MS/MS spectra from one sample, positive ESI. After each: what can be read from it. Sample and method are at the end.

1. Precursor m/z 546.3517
[mz: 104.107, int: 29 C5H14NO+; mz: 146.981, int: 29 C2H5NaO4P+; mz: 184.074, int: 10; mz: 341.304, int: 26 C21H41O3+; mz: 342.308, int: 5; mz: 445.261, int: 5; mz: 459.221, int: 4; mz: 461.258, int: 5; mz: 487.279, int: 100 C23H45NaO7P+ (C3H9N lost); mz: 488.281, int: 31; mz: 489.280, int: 5; mz: 506.357, int: 4; mz: 507.357, int: 4; mz: 546.350, int: 19 C26H54NNaO7P+ precursor]
Result: Lipid LPC 18:0 (C26H54NO7P, [M+Na]+); chains and positions are not fixed. Elutes at 9.4 min.

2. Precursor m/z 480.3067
[mz: 95.086, int: 5 C7H11+; mz: 97.067, int: 3; mz: 103.078, int: 4; mz: 109.101, int: 7 C8H13+; mz: 123.117, int: 5 C9H15+; mz: 155.009, int: 3; mz: 267.268, int: 9 C18H35O+; mz: 285.276, int: 11 C18H37O2+; mz: 308.295, int: 18 C20H38NO+; mz: 310.307, int: 10; mz: 339.287, int: 65 C21H39O3+; mz: 340.291, int: 18; mz: 341.303, int: 100 C21H41O3+; mz: 342.307, int: 21]
Result: [M+H]+ of LPE 18:1, C23H46NO7P (rule-based lipid annotation). The chain is known only by its carbons and double bonds. Elutes at 9.2 min.

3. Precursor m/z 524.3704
[mz: 104.108, int: 17 C5H14NO+; mz: 125.000, int: 6 C2H6O4P+; mz: 184.073, int: 100 C5H15NO4P+; mz: 185.076, int: 5; mz: 341.303, int: 7 C21H41O3+; mz: 506.360, int: 4 C26H53NO6P+ (H2O lost); mz: 524.369, int: 16 C26H55NO7P+ precursor]
Result: LPC 18:0, C26H54NO7P, [M+H]+; lysophosphatidylcholine by its class-specific fragments. Elutes at 9.4 min.

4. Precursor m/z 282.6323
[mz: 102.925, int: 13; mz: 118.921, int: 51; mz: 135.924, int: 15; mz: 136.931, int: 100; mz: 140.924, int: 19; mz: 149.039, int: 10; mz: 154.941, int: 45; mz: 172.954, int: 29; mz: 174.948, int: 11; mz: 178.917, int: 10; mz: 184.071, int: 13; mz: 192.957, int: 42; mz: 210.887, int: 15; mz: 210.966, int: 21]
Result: No confident match or formula. Elutes at 9.3 min.

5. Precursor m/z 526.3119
[mz: 98.985, int: 7; mz: 125.000, int: 8 C2H6O4P+; mz: 155.010, int: 13 C3H8O5P+; mz: 173.020, int: 9 C3H10O6P+; mz: 184.073, int: 100 C5H15NO4P+; mz: 185.074, int: 8; mz: 186.078, int: 4; mz: 341.303, int: 64 C21H41O3+; mz: 342.307, int: 14; mz: 354.301, int: 8 C21H40NO3+]
Result: Lipid LPS 18:0 (C24H48NO9P, [M+H]+); chains and positions are not fixed. Elutes at 9.3 min.

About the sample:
Organism: Homo sapiens
MS platform: maXis
Preparation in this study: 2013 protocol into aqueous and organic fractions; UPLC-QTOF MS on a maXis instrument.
Method: aqueous extract, maXis
Material: gastrointestinal mucosal biopsy or stool
Study: Human dataset
MassIVE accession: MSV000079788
